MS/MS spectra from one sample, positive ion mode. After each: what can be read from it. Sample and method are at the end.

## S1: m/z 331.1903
81.0706:58 (C6H9+)
98.9842:190
105.0339:1000 (C7H5O+)
119.0858:95 (C9H11+)
133.1016:73 (C10H13+ (loss of C10H14O4))
145.1004:65
157.1010:70 (C12H13+ (loss of C8H14O4))
161.0962:62 (C11H13O+ (loss of C9H14O3))
171.1169:85 (C13H15+ (loss of C7H12O4))
197.1319:67
201.1270:76 (C14H17O+ (loss of C6H10O3))
222.8143:79
222.8372:94
229.1227:87 (C15H17O2+ (loss of C5H10O2))
234.0650:60
239.1797:65 (C18H23+ (loss of C2H4O4))
267.1748:67 (C19H23O+ (loss of CH2O2 + H2O))
285.1482:61
285.1850:109 (C19H25O2+ (loss of CH2O2))
312.9850:158
313.1793:107
331.1906:183 (C20H27O4+ precursor)
Call: Ion formula C20H27O4+; adduct and structure open. It comes off at 9.0 min.

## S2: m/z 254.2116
55.0549:246 (C4H7+ (loss of C11H21NO2))
57.0705:407 (C4H9+ (loss of C11H19NO2))
67.0548:470 (C5H7+ (loss of C10H21NO2))
69.0706:873 (C5H9+ (loss of C10H19NO2))
71.0862:307 (C5H11+ (loss of C10H17NO2))
79.0548:207 (C6H7+ (loss of C9H21NO2))
81.0705:622 (C6H9+ (loss of C9H19NO2))
83.0861:555 (C6H11+ (loss of C9H17NO2))
93.0705:288 (C7H9+ (loss of C8H19NO2))
95.0860:860 (C7H11+ (loss of C8H17NO2))
97.1015:345 (C7H13+ (loss of C8H15NO2))
107.0858:276 (C8H11+ (loss of C7H17NO2))
109.1015:674 (C8H13+ (loss of C7H15NO2))
121.1014:459 (C9H13+ (loss of C6H15NO2))
124.1119:198 (C8H14N+ (loss of C7H14O2))
135.1171:393 (C10H15+ (loss of C5H13NO2))
138.1279:247 (C9H16N+ (loss of C6H12O2))
152.1433:378 (C10H18N+ (loss of C5H10O2))
166.1591:246 (C11H20N+ (loss of C4H8O2))
191.1800:327 (C14H23+ (loss of CH5NO2))
208.2058:792 (C14H26N+ (loss of CH2O2))
254.2118:1000 (C15H28NO2+ precursor)
Call: Ion formula C15H28NO2+; adduct and structure open. It comes off at 8.3 min.

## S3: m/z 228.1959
55.0550:256 (C4H7+ (loss of C9H19NO2))
57.0706:53 (C4H9+ (loss of C9H17NO2))
67.0549:383 (C5H7+ (loss of C8H19NO2))
69.0706:216 (C5H9+ (loss of C8H17NO2))
71.0498:53 (C4H7O+ (loss of C9H19NO))
81.0705:463 (C6H9+ (loss of C7H17NO2))
83.0861:434 (C6H11+ (loss of C7H15NO2))
85.0654:63 (C5H9O+ (loss of C8H17NO))
93.0704:104 (C7H9+ (loss of C6H17NO2))
95.0860:1000 (C7H11+ (loss of C6H15NO2))
97.0652:57 (C6H9O+ (loss of C7H17NO))
97.1016:236 (C7H13+ (loss of C6H13NO2))
107.0861:62 (C8H11+ (loss of C5H15NO2))
109.1016:506 (C8H13+ (loss of C5H13NO2))
111.0806:68 (C7H11O+ (loss of C6H15NO))
119.0859:108 (C9H11+ (loss of C4H15NO2))
123.1168:73 (C9H15+ (loss of C4H11NO2))
133.1013:132 (C10H13+ (loss of C3H13NO2))
147.1168:71 (C11H15+ (loss of C2H11NO2))
151.1484:70 (C11H19+ (loss of C2H7NO2))
175.1482:344 (C13H19+ (loss of 2 H2O + NH3))
193.1589:99 (C13H21O+ (loss of H2O + NH3))
Call: Ion formula C13H26NO2+; adduct and structure open. Class: Fatty Acyls. It comes off at 8.7 min.

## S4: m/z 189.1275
105.0703:56 (C8H9+ (loss of C5H8O))
107.0857:23 (C8H11+ (loss of C5H6O))
107.9064:45
117.0705:23 (C9H9+ (loss of C4H8O))
119.0859:86 (C9H11+ (loss of C4H6O))
125.9174:24
133.1010:68 (C10H13+ (loss of C3H4O))
143.0857:76 (C11H11+ (loss of C2H6O))
145.1004:37
147.0806:116 (C10H11O+ (loss of C3H6))
147.1168:74 (C11H15+ (loss of C2H2O))
156.0933:37 (C12H12+•)
159.0808:25 (C11H11O+ (loss of C2H6))
160.0884:31 (C11H12O+•)
161.0966:118 (C11H13O+ (loss of C2H4))
161.1326:59 (C12H17+ (loss of CO))
165.9820:28
166.9436:58
171.0805:27
171.1168:53 (C13H15+ (loss of H2O))
174.1040:211 (C12H14O+•)
189.1275:1000 (C13H17O+ precursor)
Call: Ion formula C13H17O+; adduct and structure open. It comes off at 8.2 min.

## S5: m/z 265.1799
81.0701:41 (C6H9+ (loss of C10H16O3))
93.0701:34 (C7H9+ (loss of C9H16O3))
95.0859:44 (C7H11+ (loss of C9H14O3))
105.0701:52 (C8H9+ (loss of C8H16O3))
107.0858:48 (C8H11+ (loss of C8H14O3))
117.0697:38 (C9H9+ (loss of C7H16O3))
119.0856:66 (C9H11+ (loss of C7H14O3))
121.1011:43 (C9H13+ (loss of C7H12O3))
131.0856:81 (C10H11+ (loss of C6H14O3))
133.1012:45 (C10H13+ (loss of C6H12O3))
145.1013:527 (C11H13+ (loss of C5H12O3))
147.1167:59 (C11H15+ (loss of C5H10O3))
159.1170:459 (C12H15+ (loss of C4H10O3))
163.1120:92 (C11H15O+ (loss of C5H10O2))
173.1322:61 (C13H17+ (loss of C3H8O3))
177.0911:37
191.1068:297 (C12H15O2+ (loss of C4H10O))
201.1639:428 (C15H21+ (loss of CH2O2 + H2O))
205.1227:170 (C13H17O2+ (loss of C3H8O))
219.1744:114 (C15H23O+ (loss of CH2O2))
221.1044:45
247.1693:1000 (C16H23O2+ (loss of H2O))
Call: Level 3: related to the [M+H]+ ion of parthenolide, C=C1C(=O)OC2C1CCC(C)=CCCC1(C)OC21, with +CH4 (+16.0313 Da). Ion C16H25O3+, neutral C16H24O3. The scaffold is a hypothesis. It comes off at 8.9 min.

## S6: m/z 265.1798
69.0705:188 (C5H9+ (loss of C11H16O3))
81.0701:160 (C6H9+ (loss of C10H16O3))
93.0703:155 (C7H9+ (loss of C9H16O3))
95.0859:262 (C7H11+ (loss of C9H14O3))
107.0859:362 (C8H11+ (loss of C8H14O3))
119.0857:218 (C9H11+ (loss of C7H14O3))
121.0647:178 (C8H9O+ (loss of C8H16O2))
121.1016:289 (C9H13+ (loss of C7H12O3))
135.0805:180 (C9H11O+ (loss of C7H14O2))
135.1167:279 (C10H15+ (loss of C6H10O3))
145.1013:423 (C11H13+ (loss of C5H12O3))
149.0963:159 (C10H13O+ (loss of C6H12O2))
159.1170:351 (C12H15+ (loss of C4H10O3))
163.1115:688 (C11H15O+ (loss of C5H10O2))
187.1120:163 (C13H15O+ (loss of C3H10O2))
191.1069:185 (C12H15O2+ (loss of C4H10O))
193.1221:177 (C12H17O2+ (loss of C4H8O))
201.1634:210 (C15H21+ (loss of CH2O2 + H2O))
218.9628:298
219.1741:719 (C15H23O+ (loss of CH2O2))
247.1693:442 (C16H23O2+ (loss of H2O))
265.1808:1000 (C16H25O3+ precursor)
Call: Ion formula C16H25O3+; adduct and structure open. It comes off at 8.4 min.

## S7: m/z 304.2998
58.0659:379 (C3H8N+)
91.0548:1000 (C7H7+)
212.2374:443 (C14H30N+ (loss of C7H8))
304.2998:999 (C21H38N+ precursor)
Call: Benzododecinium, CCCCCCCCCCCC[N+](C)(C)Cc1ccccc1 or a close isomer (C21H38N, [M]+). It comes off at 8.8 min.
Chance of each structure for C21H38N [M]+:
Benzododecinium, CCCCCCCCCCCC[N+](C)(C)Cc1ccccc1 (0.97)
something else (0.03)

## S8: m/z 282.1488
71.0498:53 (C4H7O+)
167.0855:981 (C13H11+ (loss of C5H9NO2))
194.0965:90 (C14H12N+ (loss of C4H8O2))
195.0804:1000 (C14H11O+ (loss of C4H9NO))
212.1069:277 (C14H14NO+ (loss of C4H6O))
Call: C18H20NO2+; most likely C18H19NO2 as [M+H]+. No structure assigned. It comes off at 8.5 min.
Chance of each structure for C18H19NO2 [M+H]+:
CCCC(=O)NC(C(=O)c1ccccc1)c1ccccc1 (in silico) (0.07)
2-methyl-N-(2-oxo-1,2-diphenylethyl)propanamide, CC(C)C(=O)NC(C(=O)c1ccccc1)c1ccccc1 (0.05)
something else (0.88)

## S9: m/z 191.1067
93.0702:57 (C7H9+ (loss of C5H6O2))
107.0858:88 (C8H11+ (loss of C4H4O2))
109.0650:65 (C7H9O+ (loss of C5H6O))
116.9665:196
119.0858:62 (C9H11+ (loss of C3H4O2))
121.1013:123 (C9H13+ (loss of C3H2O2))
131.0855:95 (C10H11+ (loss of C2H4O2))
133.1009:83 (C10H13+ (loss of C2H2O2))
135.0801:85 (C9H11O+ (loss of C3H4O))
135.1168:103 (C10H15+ (loss of C2O2))
139.9821:277
145.1011:337 (C11H13+ (loss of CH2O2))
149.0962:109 (C10H13O+ (loss of C2H2O))
149.9402:60
163.0748:57
163.1113:203 (C11H15O+ (loss of CO))
167.9520:70
167.9769:414
173.0961:831 (C12H13O+ (loss of H2O))
173.1324:66
176.0832:105 (C11H12O2+•)
191.1066:1000 (C12H15O2+ precursor)
Call: Ion formula C12H15O2+; adduct and structure open. It comes off at 8.6 min.
Chance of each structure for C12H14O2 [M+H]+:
Ligustilide, CCCC=C1OC(=O)C2=C1CCC=C2 (0.14)
something else (0.86)

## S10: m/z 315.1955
69.0704:56 (C5H9+)
74.0973:39
107.0855:39 (C8H11+)
119.0859:54 (C9H11+ (loss of C11H16O3))
121.1011:62 (C9H13+ (loss of C11H14O3))
133.1012:38 (C10H13+ (loss of C10H14O3))
157.1009:73 (C12H13+ (loss of C8H14O3))
159.1165:64 (C12H15+ (loss of C8H12O3))
171.1172:48 (C13H15+ (loss of C7H12O3))
173.0967:46 (C12H13O+ (loss of C8H14O2))
185.1330:40 (C14H17+ (loss of C6H10O3))
195.1167:45 (C15H15+ (loss of C5H12O3))
209.1335:52 (C16H17+ (loss of C4H10O3))
227.1427:42 (C16H19O+ (loss of C4H8O2))
251.1796:52 (C19H23+ (loss of CH2O2 + H2O))
255.1373:53
269.1538:45 (C18H21O2+ (loss of C2H6O))
269.1878:62
297.1506:42
297.1850:331 (C20H25O2+ (loss of H2O))
303.3339:67
315.1951:1000 (C20H27O3+ precursor)
Call: Ion formula C20H27O3+; adduct and structure open. It comes off at 8.9 min.

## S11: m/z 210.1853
55.0550:83 (C4H7+ (loss of C9H17NO))
56.0500:160 (C3H6N+ (loss of C10H18O))
57.0704:41 (C4H9+ (loss of C9H15NO))
67.0549:158 (C5H7+ (loss of C8H17NO))
69.0702:62 (C5H9+ (loss of C8H15NO))
70.0658:31 (C4H8N+ (loss of C9H16O))
81.0705:155 (C6H9+ (loss of C7H15NO))
83.0859:84 (C6H11+ (loss of C7H13NO))
93.0702:67 (C7H9+ (loss of C6H15NO))
95.0858:186 (C7H11+ (loss of C6H13NO))
98.0965:33 (C6H12N+ (loss of C7H12O))
107.0860:40 (C8H11+ (loss of C5H13NO))
109.1012:75 (C8H13+ (loss of C5H11NO))
127.8695:34
149.9405:48
151.9380:31
163.1482:40 (C12H19+ (loss of CH5NO))
186.9058:117
210.1852:1000 (C13H24NO+ precursor)
Call: Ion formula C13H24NO+; adduct and structure open. It comes off at 8.4 min.

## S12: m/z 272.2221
57.0705:186 (C4H9+)
58.0658:75 (C3H8N+)
67.0549:230 (C5H7+)
69.0705:249 (C5H9+)
71.0861:92 (C5H11+)
81.0704:202 (C6H9+ (loss of C9H21NO3))
83.0860:149 (C6H11+ (loss of C9H19NO3))
85.1018:100 (C6H13+ (loss of C9H17NO3))
93.0703:128 (C7H9+ (loss of C8H21NO3))
95.0860:326 (C7H11+ (loss of C8H19NO3))
97.1015:146 (C7H13+ (loss of C8H17NO3))
100.0761:96 (C5H10NO+ (loss of C10H20O2))
107.0863:76 (C8H11+ (loss of C7H19NO3))
109.1014:235 (C8H13+ (loss of C7H17NO3))
111.1169:77 (C8H15+ (loss of C7H15NO3))
121.1009:124 (C9H13+ (loss of C6H17NO3))
135.1168:156 (C10H15+ (loss of C5H15NO3))
152.1434:151 (C10H18N+ (loss of C5H12O3))
191.1791:140 (C14H23+ (loss of CH7NO3))
208.2059:293 (C14H26N+ (loss of CH2O2 + H2O))
218.1903:96 (C15H24N+ (loss of 3 H2O))
254.2119:1000 (C15H28NO2+ (loss of H2O))
Call: C15H30NO3+; most likely C15H29NO3 as [M+H]+. No structure assigned. It comes off at 8.3 min.
Chance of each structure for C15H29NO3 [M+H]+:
15-amino-15-oxopentadecanoic acid, NC(=O)CCCCCCCCCCCCCC(=O)O (in silico) (0.16)
something else (0.84)

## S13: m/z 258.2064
55.0549:67 (C4H7+)
57.0706:66 (C4H9+)
67.0549:86 (C5H7+ (loss of C9H21NO3))
69.0705:86 (C5H9+ (loss of C9H19NO3))
71.0862:43 (C5H11+ (loss of C9H17NO3))
81.0704:225 (C6H9+ (loss of C8H19NO3))
83.0861:239 (C6H11+ (loss of C8H17NO3))
93.0703:84 (C7H9+ (loss of C7H19NO3))
95.0860:176 (C7H11+ (loss of C7H17NO3))
97.0653:68 (C6H9O+ (loss of C8H19NO2))
97.1016:150 (C7H13+ (loss of C7H15NO3))
107.0859:155 (C8H11+ (loss of C6H17NO3))
109.1016:45 (C8H13+ (loss of C6H15NO3))
111.0807:74 (C7H11O+ (loss of C7H17NO2))
121.1014:129 (C9H13+ (loss of C5H15NO3))
131.0857:48 (C10H11+ (loss of C4H17NO3))
163.1481:407 (C12H19+ (loss of C2H9NO3))
173.1325:150 (C13H17+ (loss of CH11NO3))
180.1747:368 (C12H22N+ (loss of C2H6O3))
181.1587:168 (C12H21O+ (loss of C2H7NO2))
198.1852:83 (C12H24NO+ (loss of C2H4O2))
226.1801:1000 (C13H24NO2+ (loss of CH4O))
Call: C14H28NO3+; most likely C14H27NO3 as [M+H]+. No structure assigned. It comes off at 8.5 min.
Chance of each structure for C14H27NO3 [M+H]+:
COC(=O)CCCCCCCCCCCC(N)=O (in silico) (0.09)
14-amino-14-oxotetradecanoic acid, NC(=O)CCCCCCCCCCCCC(=O)O (in silico) (0.03)
something else (0.88)

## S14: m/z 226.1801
55.0550:294 (C4H7+ (loss of C9H17NO2))
57.0706:237 (C4H9+ (loss of C9H15NO2))
67.0549:260 (C5H7+ (loss of C8H17NO2))
69.0705:367 (C5H9+ (loss of C8H15NO2))
71.0861:136 (C5H11+ (loss of C8H13NO2))
79.0548:127 (C6H7+ (loss of C7H17NO2))
81.0704:669 (C6H9+ (loss of C7H15NO2))
83.0861:748 (C6H11+ (loss of C7H13NO2))
93.0703:252 (C7H9+ (loss of C6H15NO2))
95.0860:514 (C7H11+ (loss of C6H13NO2))
97.0652:164 (C6H9O+ (loss of C7H15NO))
97.1016:428 (C7H13+ (loss of C6H11NO2))
100.0761:154 (C5H10NO+ (loss of C8H14O))
107.0858:387 (C8H11+ (loss of C5H13NO2))
111.0807:162 (C7H11O+ (loss of C6H13NO))
121.1014:321 (C9H13+ (loss of C4H11NO2))
124.1122:159 (C8H14N+ (loss of C5H10O2))
163.1481:550 (C12H19+ (loss of CH5NO2))
180.1747:1000 (C12H22N+ (loss of CH2O2))
181.1586:189 (C12H21O+ (loss of CH3NO))
198.1851:155
226.1802:824 (C13H24NO2+ precursor)
Call: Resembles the [M+H-H2O]+ spectrum of FA 13:1;O2 (m/z 227.1642); the precursor differs by +HN -O. Ion formula C13H24NO2+. Likely change: O replaced by NH (such as acid to amide). Treat the relationship as a lead only. May be an in-source fragment of S13. It comes off at 8.4 min.

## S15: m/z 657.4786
57.0343:95 (C3H5O+)
59.0499:1000 (C3H7O+)
65.0842:34
74.0971:116
115.0760:40
117.0912:131 (C6H13O2+)
Call: PPG (11), CC(O)COC(C)COC(C)COC(C)COC(C)COC(C)COC(C)COC(C)COC(C)COC(C)COC(C)CO; C33H68O12, [M+H]+. No standard was run. Class: Organooxygen compounds. It comes off at 9.0 min.
Chance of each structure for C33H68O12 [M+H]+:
PPG (11), CC(O)COC(C)COC(C)COC(C)COC(C)COC(C)COC(C)COC(C)COC(C)COC(C)COC(C)CO (0.96)
something else (0.04)

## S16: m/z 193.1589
57.0705:200 (C4H9+ (loss of C9H12O))
67.0549:419 (C5H7+ (loss of C8H14O))
69.0704:142 (C5H9+ (loss of C8H12O))
71.0499:144 (C4H7O+ (loss of C9H14))
79.0548:160 (C6H7+ (loss of C7H14O))
81.0705:569 (C6H9+ (loss of C7H12O))
91.0548:252 (C7H7+ (loss of C6H14O))
93.0704:455 (C7H9+ (loss of C6H12O))
95.0861:747 (C7H11+ (loss of C6H10O))
105.0703:243 (C8H9+ (loss of C5H12O))
107.0859:353 (C8H11+ (loss of C5H10O))
109.1015:369 (C8H13+ (loss of C5H8O))
111.0811:154 (C7H11O+ (loss of C6H10))
119.0857:517 (C9H11+ (loss of C4H10O))
121.1015:180 (C9H13+ (loss of C4H8O))
133.1012:521 (C10H13+ (loss of C3H8O))
135.1168:205 (C10H15+ (loss of C3H6O))
137.0966:152 (C9H13O+ (loss of C4H8))
147.1171:328 (C11H15+ (loss of C2H6O))
149.1325:293 (C11H17+ (loss of C2H4O))
175.1482:1000 (C13H19+ (loss of H2O))
193.1588:996 (C13H21O+ precursor)
Call: Ion formula C13H21O+; adduct and structure open. Possibly formed in the source. It comes off at 8.7 min.

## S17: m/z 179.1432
69.0342:145 (C4H5O+ (loss of C8H14))
83.0499:123 (C5H7O+ (loss of C7H12))
83.0862:58 (C6H11+ (loss of C6H8O))
95.0861:203 (C7H11+ (loss of C5H8O))
96.8972:57
96.9381:52
105.0705:62 (C8H9+ (loss of C4H10O))
107.0861:59 (C8H11+ (loss of C4H8O))
109.0650:61 (C7H9O+ (loss of C5H10))
109.1016:48 (C8H13+ (loss of C4H6O))
119.0859:75 (C9H11+ (loss of C3H8O))
121.1014:61 (C9H13+ (loss of C3H6O))
123.0807:497 (C8H11O+ (loss of C4H8))
132.9588:47
133.1018:89 (C10H13+ (loss of C2H6O))
137.0961:122 (C9H13O+ (loss of C3H6))
137.9228:77
140.9512:42
155.9335:155
155.9749:194
161.1322:66 (C12H17+ (loss of H2O))
179.1432:1000 (C12H19O+ precursor)
Call: C12H19O+; most likely C12H18O as [M+H]+. No structure assigned. It comes off at 8.3 min.

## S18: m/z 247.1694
55.0550:80 (C4H7+ (loss of C12H16O2))
93.0703:106 (C7H9+ (loss of C9H14O2))
107.0859:96 (C8H11+ (loss of C8H12O2))
117.0700:141 (C9H9+ (loss of C7H14O2))
119.0860:225 (C9H11+ (loss of C7H12O2))
121.1014:130 (C9H13+ (loss of C7H10O2))
124.0871:241
131.0858:257 (C10H11+ (loss of C6H12O2))
133.1011:97 (C10H13+ (loss of C6H10O2))
135.0809:79 (C9H11O+ (loss of C7H12O))
145.1013:1000 (C11H13+ (loss of C5H10O2))
147.1167:127 (C11H15+ (loss of C5H8O2))
159.1169:772 (C12H15+ (loss of C4H8O2))
163.1119:186 (C11H15O+ (loss of C5H8O))
173.1325:94 (C13H17+ (loss of C3H6O2))
177.0913:92 (C11H13O2+ (loss of C5H10))
187.1120:98 (C13H15O+ (loss of C3H8O))
191.1068:367 (C12H15O2+ (loss of C4H8))
201.1638:533 (C15H21+ (loss of CH2O2))
205.1225:204 (C13H17O2+ (loss of C3H6))
219.1744:139 (C15H23O+ (loss of CO))
247.1696:668 (C16H23O2+ precursor)
Call: Ion formula C16H23O2+; adduct and structure open. It comes off at 8.9 min.

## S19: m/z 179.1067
57.0342:1000 (C3H5O+ (loss of C8H10O))
69.0706:60 (C5H9+ (loss of C6H6O2))
83.0496:72 (C5H7O+ (loss of C6H8O))
95.0859:78 (C7H11+ (loss of C4H4O2))
96.8966:123
96.9379:98
102.9485:105
105.0702:76 (C8H9+ (loss of C3H6O2))
119.0860:78 (C9H11+ (loss of C2H4O2))
123.0805:98 (C8H11O+ (loss of C3H4O))
128.9509:91
132.9587:72
133.0648:67 (C9H9O+ (loss of C2H6O))
133.1016:108 (C10H13+ (loss of CH2O2))
137.0958:72 (C9H13O+ (loss of C2H2O))
137.9232:226
140.9513:84
151.0753:271 (C9H11O2+ (loss of C2H4))
155.9335:344
155.9747:370
161.0963:65 (C11H13O+ (loss of H2O))
179.1066:845 (C11H15O2+ precursor)
Call: C11H15O2+; most likely C11H14O2 as [M+H]+. No structure assigned. It comes off at 8.4 min.

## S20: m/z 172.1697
57.0706:101 (C4H9+ (loss of C6H13NO))
69.0706:24 (C5H9+ (loss of C5H13NO))
71.0498:12 (C4H7O+ (loss of C6H15N))
71.0862:39 (C5H11+ (loss of C5H11NO))
74.0607:80 (C3H8NO+ (loss of C7H14))
81.0705:9
83.0861:10
85.1017:18 (C6H13+ (loss of C4H9NO))
88.0762:290 (C4H10NO+ (loss of C6H12))
90.9038:58
95.0860:11
100.0761:12 (C5H10NO+ (loss of C5H12))
102.0918:145 (C5H12NO+ (loss of C5H10))
116.1073:34 (C6H14NO+ (loss of C4H8))
131.9300:54
148.9772:22
149.9405:125
172.1696:1000 (C10H22NO+ precursor)
Call: C10H22NO+; most likely C10H21NO as [M+H]+. No structure assigned. It comes off at 8.3 min.
Chance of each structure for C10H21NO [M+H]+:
Decanamide, CCCCCCCCCC(N)=O (0.49)
something else (0.51)

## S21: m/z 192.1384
71.0862:70 (C5H11+ (loss of C7H7NO))
94.0656:1000 (C6H8N+ (loss of C6H10O))
109.9033:31
119.0494:232 (C8H7O+ (loss of C4H11N))
168.9401:41
192.1382:655 (C12H18NO+ precursor)
Call: C12H18NO+; most likely C12H17NO as [M+H]+. No structure assigned. It comes off at 8.3 min.
Chance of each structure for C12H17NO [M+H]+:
3-methyl-N-phenylpentanamide, CCC(C)CC(=O)Nc1ccccc1 (0.10)
N-phenylhexanamide, CCCCCC(=O)Nc1ccccc1 (0.08)
something else (0.82)

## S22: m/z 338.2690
57.0705:115 (C4H9+)
74.0971:1000 (C4H12N+)
79.9158:34
91.0548:45 (C7H7+)
159.1173:54 (C12H15+ (loss of C8H21NO3))
171.8955:41
247.1693:208
Call: Ion formula C20H36NO3+; adduct and structure open. It comes off at 8.9 min.

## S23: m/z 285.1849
83.0495:87 (C5H7O+)
97.0649:80 (C6H9O+ (loss of C13H16O))
105.0700:98 (C8H9+ (loss of C11H16O2))
119.0852:102 (C9H11+ (loss of C10H14O2))
123.0806:65 (C8H11O+ (loss of C11H14O))
133.1015:170 (C10H13+ (loss of C9H12O2))
147.1164:74 (C11H15+ (loss of C8H10O2))
157.1013:163 (C12H13+ (loss of C7H12O2))
171.1169:83 (C13H15+ (loss of C6H10O2))
175.1123:177 (C12H15O+ (loss of C7H10O))
183.1163:110
197.1326:204 (C15H17+ (loss of C4H8O2))
209.1322:160 (C16H17+ (loss of C3H8O2))
211.1116:67 (C15H15O+ (loss of C4H10O))
211.1473:70
225.1268:102
225.1646:66 (C17H21+ (loss of C2H4O2))
227.1422:89
239.1429:85 (C17H19O+ (loss of C2H6O))
240.2329:81
267.1740:104
285.1844:1000 (C19H25O2+ precursor)
Call: Ion formula C19H25O2+; adduct and structure open. It comes off at 8.4 min.
Chance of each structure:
Androsta-4,6-diene-3,17-dione, CC12CCC3C(C=CC4=CC(=O)CCC43C)C1CCC2=O as [M+H]+ (0.25)
6beta-hydroxyandrost-4-ene-3,17-dione, CC12CCC3C(CC(O)C4=CC(=O)CCC43C)C1CCC2=O as [M+H-H2O]+ (0.04)
CC12CCC3C4(C)CCC(=O)C=C4CCC3(O)C1CCC2=O as [M+H-H2O]+ (0.03)
something else (0.68)

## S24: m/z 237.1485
57.0706:59 (C4H9+ (loss of C10H12O3))
67.0548:33
69.0705:206 (C5H9+ (loss of C9H12O3))
81.0703:47 (C6H9+ (loss of C8H12O3))
83.0860:85 (C6H11+ (loss of C8H10O3))
85.0287:112 (C4H5O2+ (loss of C10H16O))
93.0702:32
95.0859:90 (C7H11+ (loss of C7H10O3))
107.0861:32
109.0652:68 (C7H9O+ (loss of C7H12O2))
109.1018:38
113.0236:1000 (C5H5O3+ (loss of C9H16))
121.1013:82 (C9H13+ (loss of C5H8O3))
125.1325:103 (C9H17+ (loss of C5H4O3))
137.0600:107 (C8H9O2+ (loss of C6H12O))
155.0701:72 (C8H11O3+ (loss of C6H10))
201.1649:37
209.1330:31
213.9222:55
218.8220:94
219.1389:31
237.1487:66 (C14H21O3+ precursor)
Call: Ion formula C14H21O3+; adduct and structure open. It comes off at 8.7 min.

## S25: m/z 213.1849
55.0549:175 (C4H7+ (loss of C9H18O2))
57.0342:69 (C3H5O+ (loss of C10H20O))
67.0549:251 (C5H7+ (loss of C8H18O2))
69.0706:262 (C5H9+ (loss of C8H16O2))
71.0498:197 (C4H7O+ (loss of C9H18O))
79.0549:91 (C6H7+ (loss of C7H18O2))
81.0705:683 (C6H9+ (loss of C7H16O2))
83.0861:240 (C6H11+ (loss of C7H14O2))
93.0703:201 (C7H9+ (loss of C6H16O2))
95.0860:1000 (C7H11+ (loss of C6H14O2))
97.1016:110 (C7H13+ (loss of C6H12O2))
99.0808:87 (C6H11O+ (loss of C7H14O))
107.0859:238 (C8H11+ (loss of C5H14O2))
109.1016:172 (C8H13+ (loss of C5H12O2))
113.0967:69 (C7H13O+ (loss of C6H12O))
121.1015:279
131.9301:75
135.1170:228 (C10H15+ (loss of C3H10O2))
137.1324:115 (C10H17+ (loss of C3H8O2))
149.9404:125
177.1637:152 (C13H21+ (loss of 2 H2O))
213.1850:810 (C13H25O2+ precursor)
Call: C13H25O2+; most likely C13H24O2 as [M+H]+. No structure assigned. It comes off at 9.0 min.

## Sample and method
Source given for the study: environmental samples
Acquired on: Q Exactive
Preparation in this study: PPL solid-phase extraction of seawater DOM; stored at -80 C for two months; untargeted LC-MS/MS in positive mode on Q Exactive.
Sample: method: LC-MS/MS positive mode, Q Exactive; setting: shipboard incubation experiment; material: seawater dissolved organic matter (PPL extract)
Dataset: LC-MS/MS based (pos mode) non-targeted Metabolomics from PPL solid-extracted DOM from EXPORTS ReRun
